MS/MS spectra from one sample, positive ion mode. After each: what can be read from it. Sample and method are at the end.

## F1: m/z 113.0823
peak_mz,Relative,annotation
68.0246,3567,
68.0498,195,
70.0402,413,
70.0654,156,
71.0606,2661,C3H7N2+ loss of CH2N2
72.9373,1176,
83.0604,174,
84.0444,283,
90.9476,315,
95.0603,2222,
96.0555,1136,C4H6N3+ loss of NH3
96.0636,254,
113.0822,10000,C4H9N4+ (precursor)
Assignment: C4H9N4+; most likely C4H8N4 as [M+H]+. No structure assigned. Class: Organonitrogen compounds. Retention 0.3 min.

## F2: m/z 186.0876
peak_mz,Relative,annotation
70.0653,174,C4H8N+ loss of C3H4N2O3
72.0446,220,C3H6NO+ loss of C4H6N2O2
72.0810,141,C4H10N+ loss of C3H2N2O3
75.0555,345,C2H7N2O+ loss of C5H5NO2
87.0553,583,C3H7N2O+ loss of C4H5NO2
99.0553,466,C4H7N2O+ loss of C3H5NO2
114.0663,459,C4H8N3O+ loss of C3H4O2
115.0503,3103,C4H7N2O2+ loss of C3H5NO
116.0706,212,C5H10NO2+ loss of C2H2N2O
126.0551,153,C6H8NO2+ loss of CH4N2O
128.0707,238,C6H10NO2+ loss of CH2N2O
128.9508,153,
140.0820,1288,C6H10N3O+ loss of CH2O2
144.0769,1316,C5H10N3O2+ loss of C2H2O
158.0923,695,C6H12N3O2+ loss of CO
168.0767,463,C7H10N3O2+ loss of H2O
170.0560,314,C6H8N3O3+ loss of CH4
186.0875,10000,C7H12N3O3+ (precursor)
Assignment: Tentative composition C7H12N3O3+. Retention 0.3 min.

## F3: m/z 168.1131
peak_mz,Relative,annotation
95.0603,10000,C5H7N2+ (*CCc1c[nH]cn1)
96.0636,601,
112.0869,3625,C5H10N3+ (*NCCc1c[nH]cn1)
150.1026,2524,C8H12N3+ loss of H2O
168.1131,5244,C8H14N3O+ (precursor)
Assignment: Level 2: C8H13N3O | [M+H]+ | CCC(=O)NCCc1c[nH]cn1. Retention 0.3 min.

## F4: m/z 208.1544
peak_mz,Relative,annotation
59.0496,644,C3H7O+ loss of C6H15NO3
70.0654,1809,C4H8N+ loss of C5H14O4
74.0603,601,C3H8NO+ loss of C6H14O3
85.0285,339,C4H5O2+ loss of C5H17NO2
86.0601,988,C4H8NO+ loss of C5H14O3
86.0965,489,C5H12N+ loss of C4H10O4
88.0757,1025,C4H10NO+ loss of C5H12O3
91.0390,292,C3H7O3+ loss of C6H15NO
96.0807,530,C6H10N+ loss of C3H12O4
101.0597,257,C5H9O2+ loss of C4H13NO2
110.0602,311,C6H8NO+ loss of C3H14O3
114.0915,278,C6H12NO+ loss of C3H10O3
132.1021,818,C6H14NO2+ loss of C3H8O2
144.0657,515,
146.1177,3953,C7H16NO2+ loss of C2H6O2
147.1210,306,
150.1126,1243,C6H16NO3+ loss of C3H6O
208.1545,10000,C9H22NO4+ (precursor)
Assignment: Composition C9H22NO4+; not identified further. Retention 0.3 min.
Possible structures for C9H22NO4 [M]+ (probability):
- 19% tris(2-hydroxyethyl)-(2-hydroxypropyl)azanium, CC(O)C[N+](CCO)(CCO)CCO
- 81% something else

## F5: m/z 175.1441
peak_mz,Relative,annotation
84.0445,10000,C4H6NO+ loss of C4H13NO
84.0808,9702,C5H10N+ loss of C3H9NO2
102.0550,1136,C4H8NO2+ loss of C4H11N
102.0913,2576,C5H12NO+ loss of C3H7NO
112.1121,1544,C7H14N+ loss of CH5NO2
116.0707,2406,C5H10NO2+ loss of C3H9N
128.0707,1212,
130.0501,3484,
130.0865,3704,C6H12NO2+ loss of C2H7N
130.1229,3315,C7H16NO+ loss of CH3NO
134.0450,1094,
140.1072,6978,C8H14NO+ loss of H2O + NH3
156.0655,1697,
157.0687,1569,
157.1335,3459,C8H17N2O+ loss of H2O
158.0811,1964,
158.1175,2095,C8H16NO2+ loss of NH3
175.1442,1879,C8H19N2O2+ (precursor)
Assignment: C8H19N2O2+; most likely C8H18N2O2 as [M+H]+. No structure assigned. Retention 0.3 min.

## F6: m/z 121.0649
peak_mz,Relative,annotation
91.0542,2085,C7H7+ loss of CH2O
92.0575,161,
93.0699,3738,C7H9+ loss of CO
94.0732,306,
95.0491,1005,C6H7O+ loss of C2H2
103.0542,2578,C8H7+ loss of H2O
104.0576,239,
121.0649,10000,C8H9O+ (precursor)
Assignment: Composition C8H9O+; not identified further. Retention 0.3 min.

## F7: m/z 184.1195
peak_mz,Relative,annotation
70.0654,662,C4H8N+ loss of C3H6N4O
71.0606,1302,C3H7N2+ loss of C4H7N3O
86.0713,320,C3H8N3+ loss of C4H6N2O
113.0822,2177,C4H9N4+ loss of C3H5NO
113.9638,304,
114.0663,3599,C4H8N3O+ loss of C3H6N2
121.0761,616,
128.0707,537,
137.0712,355,
137.0792,347,
139.0617,1307,C5H7N4O+ loss of C2H7N
139.0868,306,
140.0934,343,C5H10N5+ loss of C2H4O
149.0710,2979,
157.0972,242,
167.0815,3413,
168.0846,214,
184.1195,10000,C7H14N5O+ (precursor)
Assignment: C7H14N5O+; most likely C7H13N5O as [M+H]+. No structure assigned. Retention 0.3 min.

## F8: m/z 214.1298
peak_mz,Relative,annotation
70.0654,4180,C4H8N+ loss of C4H8N4O2
71.0606,699,C3H7N2+ loss of C5H9N3O2
74.0603,909,C3H8NO+ loss of C5H8N4O
84.0808,546,C5H10N+ loss of C3H6N4O2
113.0822,4778,C4H9N4+ loss of C4H7NO2
114.0663,546,C4H8N3O+ loss of C4H8N2O
128.9510,743,
133.0762,759,
137.0461,757,C5H5N4O+ loss of C3H11NO
137.0712,729,C7H9N2O+ loss of CH7N3O
144.0770,1017,C5H10N3O2+ loss of C3H6N2
161.0710,706,
179.0816,1586,
182.1039,10000,C7H12N5O+ loss of CH4O
183.1074,679,
196.1084,642,
197.0925,1740,
214.1299,9316,C8H16N5O2+ (precursor)
Assignment: C8H16N5O2+; most likely C8H15N5O2 as [M+H]+. No structure assigned. Retention 0.4 min.

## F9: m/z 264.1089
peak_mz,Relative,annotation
84.0808,502,C5H10N+ loss of C6H4N4O3
99.0440,460,C5H7O2+ loss of C6H7N5O
122.0715,352,C6H8N3+ loss of C5H6N2O3
130.0412,359,
166.0724,8638,C6H8N5O+ loss of C5H6O2
167.0755,540,
236.1142,1225,C10H14N5O2+ loss of CO
264.1090,10000,C11H14N5O3+ (precursor)
Assignment: C11H14N5O3+; most likely C11H13N5O3 as [M+H]+. No structure assigned. Retention 0.4 min.

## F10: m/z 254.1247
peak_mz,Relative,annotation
70.0654,721,C4H8N+ loss of C6H8N4O3
84.0809,1935,C5H10N+ loss of C5H6N4O3
86.0964,2278,C5H12N+ loss of C5H4N4O3
87.0442,666,C4H7O2+ loss of C6H9N5O
113.0823,1836,C4H9N4+ loss of C6H7NO3
114.0665,797,C4H8N3O+ loss of C6H8N2O2
121.0650,831,
126.0663,727,C5H8N3O+ loss of C5H8N2O2
165.1389,696,
168.0766,1335,C7H10N3O2+ loss of C3H6N2O
193.0976,1510,
194.1295,717,
195.1133,1169,
208.1193,3069,C9H14N5O+ loss of CH2O2
209.1292,694,
210.1240,1981,
236.1138,897,C10H14N5O2+ loss of H2O
254.1249,10000,C10H16N5O3+ (precursor)
Assignment: C10H16N5O3+; most likely C10H15N5O3 as [M+H]+. No structure assigned. Retention 0.4 min.

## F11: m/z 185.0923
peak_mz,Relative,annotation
70.0654,4128,C4H8N+ loss of C4H5NO3
84.0809,2305,C5H10N+ loss of C3H3NO3
84.9598,1206,
100.0757,1207,C5H10NO+ loss of C3H3NO2
112.0758,2279,C6H10NO+ loss of C2H3NO2
117.9797,1556,
121.0761,1873,C7H9N2+ loss of CH2O2 + H2O
125.1075,1642,
126.0915,4180,C7H12NO+ loss of CHNO2
128.0708,2067,C6H10NO2+ loss of C2H3NO
139.0868,1217,C7H11N2O+ loss of CH2O2
140.0708,9448,C7H10NO2+ loss of CH3NO
149.0710,7793,C8H9N2O+ loss of 2 H2O
157.0970,1198,C7H13N2O2+ loss of CO
166.0500,1663,
167.0815,10000,C8H11N2O2+ loss of H2O
169.0609,1440,C7H9N2O3+ loss of CH4
185.0923,9292,C8H13N2O3+ (precursor)
Assignment: Composition C8H13N2O3+; not identified further. Retention 0.4 min.

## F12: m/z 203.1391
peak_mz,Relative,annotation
72.0446,1130,C3H6NO+ loss of C6H13NO2
84.0808,4844,C5H10N+ loss of C4H9NO3
86.0965,2747,C5H12N+ loss of C4H7NO3
98.0237,558,C4H4NO2+ loss of C5H15NO
109.0649,511,C7H9O+ loss of C2H10N2O2
113.0346,1622,
113.0822,3860,
114.0552,706,C5H8NO2+ loss of C4H11NO
114.0916,475,C6H12NO+ loss of C3H7NO2
125.1075,4861,C7H13N2+ loss of C2H6O3
126.0915,10000,C7H12NO+ loss of C2H7NO2
127.0948,901,
138.0552,710,
143.1181,2837,C7H15N2O+ loss of C2H4O2
146.0272,1012,
158.1175,1571,C8H16NO2+ loss of CH3NO
185.1287,3525,C9H17N2O2+ loss of H2O
Assignment: Composition C9H19N2O3+; not identified further. Retention 0.4 min.

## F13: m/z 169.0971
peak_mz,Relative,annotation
81.0700,1677,C6H9+ loss of C2H4N2O2
84.0445,3403,C4H6NO+ loss of C4H7NO
89.0597,8599,
95.0603,2100,C5H7N2+ loss of C3H6O2
109.0649,4663,C7H9O+ loss of CH4N2O
109.0761,4304,C6H9N2+ loss of C2H4O2
110.0601,2039,C6H8NO+ loss of C2H5NO
111.0442,2000,C6H7O2+ loss of C2H6N2
123.0806,1744,
124.0759,2283,C7H10NO+ loss of CH3NO
125.0712,1886,C6H9N2O+ loss of C2H4O
126.0664,3640,
128.0194,2056,
146.0300,1968,
151.0867,8613,C8H11N2O+ loss of H2O
151.0963,4392,
152.0708,4631,C8H10NO2+ loss of NH3
169.0972,10000,C8H13N2O2+ (precursor)
Assignment: Composition C8H13N2O2+; not identified further. Retention 0.4 min.

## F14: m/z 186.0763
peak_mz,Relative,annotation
84.0445,480,C4H6NO+ loss of C4H6O3
100.0757,566,C5H10NO+ loss of C3H2O3
112.0757,2487,C6H10NO+ loss of C2H2O3
140.0708,10000,C7H10NO2+ loss of CH2O2
141.0741,869,
163.9402,462,
170.0812,729,
186.0763,1318,C8H12NO4+ (precursor)
Assignment: Composition C8H12NO4+; not identified further. Retention 0.4 min.

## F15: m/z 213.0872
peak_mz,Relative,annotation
70.0654,1453,C4H8N+ loss of C5H5NO4
72.0810,830,C4H10N+ loss of C5H3NO4
84.0810,710,C5H10N+ loss of C4H3NO4
88.0757,1003,C4H10NO+ loss of C5H3NO3
116.0707,1194,C5H10NO2+ loss of C4H3NO2
125.0711,10000,C6H9N2O+ loss of C3H4O3
128.9509,1320,
130.1091,687,
142.0979,717,
153.0659,3157,C7H9N2O2+ loss of C2H4O2
168.1132,1582,
182.0927,1953,
185.1290,691,
195.0768,7788,C9H11N2O3+ loss of H2O
196.0803,922,
196.0976,748,
196.1080,787,
213.0875,2397,C9H13N2O4+ (precursor)
Assignment: C9H13N2O4+; most likely C9H12N2O4 as [M+H]+. No structure assigned. Retention 0.4 min.
Possible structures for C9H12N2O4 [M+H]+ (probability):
- 12% O=C(O)CC1NC(=O)C2CCCN2C1=O
- 88% something else

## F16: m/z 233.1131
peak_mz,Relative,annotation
61.0401,2384,
80.0496,1348,C5H6N+ loss of C4H11NO5
96.0443,7012,C5H6NO+ loss of C4H11NO4
97.0284,9531,C5H5O2+ loss of C4H12N2O3
98.0600,3633,C5H8NO+ loss of C4H9NO4
113.0598,2351,C6H9O2+ loss of C3H8N2O3
114.0550,1511,C5H8NO2+ loss of C4H9NO3
126.0550,2283,C6H8NO2+ loss of C3H9NO3
139.0505,5757,C6H7N2O2+ loss of C3H10O3
144.0657,8701,C6H10NO3+ loss of C3H7NO2
151.0504,1597,C7H7N2O2+ loss of C2H10O3
155.0704,1311,C8H11O3+ loss of CH6N2O2
157.0609,2668,C6H9N2O3+ loss of C3H8O2
169.0608,1887,C7H9N2O3+ loss of C2H8O2
187.0717,10000,C7H11N2O4+ loss of C2H6O
188.1283,1818,
193.9302,1279,
233.1131,8784,C9H17N2O5+ (precursor)
Assignment: C9H17N2O5+; most likely C9H16N2O5 as [M+H]+. No structure assigned. Retention 0.4 min.

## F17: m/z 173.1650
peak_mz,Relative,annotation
71.0494,653,C4H7O+ loss of C5H14N2
86.0965,10000,C5H12N+ loss of C4H9NO
87.0998,573,
100.0757,764,C5H10NO+ loss of C4H11N
103.1230,831,C5H15N2+ loss of C4H6O
156.1383,4585,C9H18NO+ loss of NH3
157.1416,490,
173.1650,5806,C9H21N2O+ (precursor)
Assignment: C9H21N2O+; most likely C9H20N2O as [M+H]+. No structure assigned. Class: Carboximidic acids and derivatives. Retention 0.5 min.
Possible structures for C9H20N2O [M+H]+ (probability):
- 11% N-(5-aminopentyl)butanamide, CCCC(=O)NCCCCCN (in silico)
- 5% N-(5-aminopentyl)-2-methylpropanamide, CC(C)C(=O)NCCCCCN
- 84% something else

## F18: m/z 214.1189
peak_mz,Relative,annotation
70.0655,1521,C4H8N+ loss of C5H8N2O3
72.0811,2390,C4H10N+ loss of C5H6N2O3
84.0808,1185,C5H10N+ loss of C4H6N2O3
86.0965,10000,C5H12N+ loss of C4H4N2O3
88.0757,1158,C4H10NO+ loss of C5H6N2O2
99.0917,1053,C5H11N2+ loss of C4H5NO3
102.0551,4343,C4H8NO2+ loss of C5H8N2O
113.0823,1051,
114.0374,1554,
116.0707,3464,C5H10NO2+ loss of C4H6N2O
125.0712,1079,C6H9N2O+ loss of C3H7NO2
128.9508,1076,
144.1020,2153,C7H14NO2+ loss of C2H2N2O
169.0971,1882,C8H13N2O2+ loss of CH3NO
170.0811,1719,C8H12NO3+ loss of CH4N2
182.0929,3618,C8H12N3O2+ loss of CH4O
185.1040,2069,
214.1188,4441,C9H16N3O3+ (precursor)
Assignment: C9H16N3O3+; most likely C9H15N3O3 as [M+H]+. No structure assigned. Retention 0.5 min.

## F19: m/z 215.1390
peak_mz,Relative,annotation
56.0500,672,C3H6N+ loss of C7H13NO3
70.0654,1222,C4H8N+ loss of C6H11NO3
72.0810,3018,C4H10N+ loss of C6H9NO3
80.9480,917,
84.0809,990,C5H10N+ loss of C5H9NO3
86.0965,10000,C5H12N+ loss of C5H7NO3
87.0998,665,
99.0917,1130,C5H11N2+ loss of C5H8O3
102.0550,3574,C4H8NO2+ loss of C6H11NO
116.0709,2119,C5H10NO2+ loss of C5H9NO
128.0708,1019,C6H10NO2+ loss of C4H9NO
130.0500,1060,C5H8NO3+ loss of C5H11N
139.0730,1120,
144.1021,739,C7H14NO2+ loss of C3H5NO
169.0973,1046,C8H13N2O2+ loss of C2H6O
170.0811,652,C8H12NO3+ loss of C2H7N
170.0927,1377,
215.1387,1914,C10H19N2O3+ (precursor)
Assignment: C10H19N2O3+; most likely C10H18N2O3 as [M+H]+. No structure assigned. Retention 0.5 min.

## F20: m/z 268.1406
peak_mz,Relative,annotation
60.0561,844,
70.0654,997,C4H8N+ loss of C7H10N4O3
84.0809,2183,C5H10N+ loss of C6H8N4O3
86.0966,1517,C5H12N+ loss of C6H6N4O3
113.0822,2302,C4H9N4+ loss of C7H9NO3
121.0650,2205,C8H9O+ loss of C3H9N5O2
130.1091,1616,
136.0623,1008,C5H6N5+ loss of C6H12O3
152.0707,1038,C8H10NO2+ loss of C3H8N4O
191.0817,1760,C10H11N2O2+ loss of CH7N3O
209.0924,1375,C10H13N2O3+ loss of CH5N3
211.1077,1029,C10H15N2O3+ loss of CH3N3
222.1344,3403,C10H16N5O+ loss of CH2O2
242.1026,928,
250.1297,1240,C11H16N5O2+ loss of H2O
251.1389,916,
253.1189,975,
268.1407,10000,C11H18N5O3+ (precursor)
Assignment: Tentative composition C11H18N5O3+. Retention 0.5 min.
Possible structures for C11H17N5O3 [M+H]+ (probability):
- 18% Cafaminol, CN(CCO)c1nc2c(c(=O)n(C)c(=O)n2C)n1C
- 82% something else

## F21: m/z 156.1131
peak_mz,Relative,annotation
70.0654,496,C4H8N+ loss of C3H6N2O
72.0810,2202,C4H10N+ loss of C3H4N2O
78.9971,518,
86.0964,6870,C5H12N+ loss of C2H2N2O
87.0998,375,
97.0076,1495,
97.0648,343,C6H9O+ loss of CH5N3
98.0600,338,C5H8NO+ loss of C2H6N2
106.9919,3687,
111.9684,616,
112.0757,959,C6H10NO+ loss of CH4N2
125.0027,4185,
126.9556,313,
128.1183,1924,C6H14N3+ loss of CO
140.0707,480,
156.1131,10000,C7H14N3O+ (precursor)
Assignment: Composition C7H14N3O+; not identified further. Retention 0.5 min.

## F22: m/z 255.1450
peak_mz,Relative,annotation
70.0654,1305,C4H8N+ loss of C7H11N3O3
84.0810,763,C5H10N+ loss of C6H9N3O3
89.0599,550,
113.0824,468,C4H9N4+ loss of C7H10O3
130.1094,539,
142.0503,461,C6H8NO3+ loss of C5H11N3
167.1182,678,C9H15N2O+ loss of C2H4N2O2
195.1132,10000,C10H15N2O2+ loss of CH4N2O
196.1167,1193,
224.1039,405,C10H14N3O3+ loss of CH5N
237.1594,512,
238.1184,7671,C11H16N3O3+ loss of NH3
239.1222,1427,
Assignment: Composition C11H19N4O3+; not identified further. Retention 0.5 min.

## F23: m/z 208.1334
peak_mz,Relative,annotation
55.0547,1453,C4H7+ loss of C8H11NO2
59.0496,919,C3H7O+ loss of C9H11NO
70.0654,360,C4H8N+ loss of C8H10O2
83.0492,517,C5H7O+ loss of C7H11NO
84.9598,595,
87.0441,2181,C4H7O2+ loss of C8H11N
89.0597,835,
101.0597,2861,C5H9O2+ loss of C7H9N
103.0389,1605,
108.0808,6631,C7H10N+ loss of C5H8O2
109.0843,451,
121.0650,633,C8H9O+ loss of C4H9NO
122.0967,348,C8H12N+ loss of C4H6O2
150.0912,357,C9H12NO+ loss of C3H6O
163.0963,515,
164.1070,470,C10H14NO+ loss of C2H4O
184.9696,380,
208.1334,10000,C12H18NO2+ (precursor)
Assignment: Composition C12H18NO2+; not identified further. Retention 0.6 min.

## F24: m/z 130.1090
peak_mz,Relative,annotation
60.0560,10000,
71.0606,3088,C3H7N2+ loss of CH5N3
85.0509,2021,
88.0869,1884,C3H10N3+ loss of CH2N2
113.0822,1046,C4H9N4+ loss of NH3
130.1089,7173,C4H12N5+ (precursor)
Assignment: Composition C4H12N5+; not identified further. Class: Organonitrogen compounds. Retention 0.6 min.

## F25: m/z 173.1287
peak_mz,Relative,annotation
60.0560,1492,
69.0702,779,C5H9+ loss of C3H8N2O2
72.0446,994,C3H6NO+ loss of C5H11NO
86.0965,10000,C5H12N+ loss of C3H5NO2
97.0647,717,C6H9O+ loss of C2H8N2O
100.0757,1930,C5H10NO+ loss of C3H7NO
100.1121,1160,C6H14N+ loss of C2H3NO2
103.1230,822,C5H15N2+ loss of C3H2O2
113.0823,1542,
114.0915,3538,C6H12NO+ loss of C2H5NO
128.1072,6118,C7H14NO+ loss of CH3NO
130.1089,1847,
131.1181,9688,C6H15N2O+ loss of C2H2O
145.1337,7090,C7H17N2O+ loss of CO
149.9405,1039,
149.9613,1049,
156.1383,2664,
173.1286,2223,C8H17N2O2+ (precursor)
Assignment: C8H17N2O2+; most likely C8H16N2O2 as [M+H]+. No structure assigned. Class: Carboxylic acids and derivatives. Retention 0.6 min.
Possible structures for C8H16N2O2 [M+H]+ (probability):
- 13% N-(5-formamidopentyl)acetamide, CC(=O)NCCCCCNC=O (in silico)
- 87% something else

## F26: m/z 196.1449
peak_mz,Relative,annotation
57.0703,424,C4H9+ loss of C6H9N3O
95.0604,10000,C5H7N2+ loss of C5H11NO
96.0637,705,
112.0870,5498,C5H10N3+ loss of C5H8O
150.0550,667,
178.1340,1483,C10H16N3+ loss of H2O
196.1448,4751,C10H18N3O+ (precursor)
Assignment: C10H18N3O+; most likely C10H17N3O as [M+H]+. No structure assigned. Class: Fatty Acyls. Retention 0.6 min.

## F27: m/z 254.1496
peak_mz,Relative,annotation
70.0653,765,C4H8N+ loss of C8H12N2O3
84.0810,1930,C5H10N+ loss of C7H10N2O3
127.0391,822,C6H7O3+ loss of C6H13N3
130.0864,660,C6H12NO2+ loss of C6H8N2O
148.1122,7734,C10H14N+ loss of C2H6N2O3
149.1157,637,
158.0965,957,C11H12N+ loss of CH8N2O3
175.1231,9668,C11H15N2+ loss of CH5NO3
176.1266,726,
191.1185,781,C11H15N2O+ loss of CH5NO2
194.1296,692,C10H16N3O+ loss of C2H4O2
195.1132,10000,C10H15N2O2+ loss of C2H5NO
196.1162,769,
212.1393,765,C10H18N3O2+ loss of C2H2O
213.9234,728,
219.1131,756,C12H15N2O2+ loss of H2O + NH3
237.1236,815,C12H17N2O3+ loss of NH3
254.1495,3533,C12H20N3O3+ (precursor)
Assignment: Tentative composition C12H20N3O3+. Retention 0.7 min.

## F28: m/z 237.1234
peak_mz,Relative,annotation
55.9348,577,
82.0651,640,C5H8N+ loss of C7H9NO3
84.0808,1528,C5H10N+ loss of C7H7NO3
89.0597,783,
90.9766,3127,
94.0652,1335,C6H8N+ loss of C6H9NO3
96.0807,706,C6H10N+ loss of C6H7NO3
148.1122,8789,C10H14N+ loss of C2H3NO3
149.1158,737,
158.0964,1514,C11H12N+ loss of CH5NO3
175.1230,10000,C11H15N2+ loss of CH2O3
176.1072,786,C11H14NO+ loss of CH3NO2
176.1264,1404,
179.1181,983,C10H15N2O+ loss of C2H2O2
192.0657,3765,C10H10NO3+ loss of C2H7N
207.1131,1637,C11H15N2O2+ loss of CH2O
213.9225,1617,
237.1229,1383,C12H17N2O3+ (precursor)
Assignment: Composition C12H17N2O3+; not identified further. Retention 0.7 min.
Possible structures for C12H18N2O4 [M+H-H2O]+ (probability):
- 15% pyrraline, NC(CCCCn1c(C=O)ccc1CO)C(=O)O
- 85% something else

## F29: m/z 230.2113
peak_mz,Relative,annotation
70.0654,402,C4H8N+ loss of C9H20O2
72.0810,2059,C4H10N+ loss of C9H18O2
84.0808,259,C5H10N+ loss of C8H18O2
84.9596,271,
85.0648,295,C5H9O+ loss of C8H19NO
86.0965,3008,C5H12N+ loss of C8H16O2
90.0913,2476,C4H12NO+ loss of C9H16O
130.1228,4270,C7H16NO+ loss of C6H12O
131.1264,266,
145.1335,296,
166.1228,596,
170.1291,214,
174.8997,215,
184.0971,213,
184.1335,1157,
187.1441,682,
192.9111,403,
230.2113,10000,C13H28NO2+ (precursor)
Assignment: C13H28NO2+; most likely C13H27NO2 as [M+H]+. No structure assigned. Retention 0.8 min.
Possible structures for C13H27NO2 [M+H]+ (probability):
- 6% 1-(2-hydroxybutyl)-2,2,6,6-tetramethylpiperidin-4-ol, CCC(O)CN1C(C)(C)CC(O)CC1(C)C
- 4% CC(C)(O)CN1C(C)(C)CC(O)CC1(C)C
- 90% something else

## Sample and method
Species: Homo sapiens
Mass spectrometer: Q Exactive
Clinical group: schizophrenia
Method: positive mode, Q Exactive
Material: stool
Dataset: Schizophrenia and aging study
Keywords: Metabolomics, Stool, LC/MS
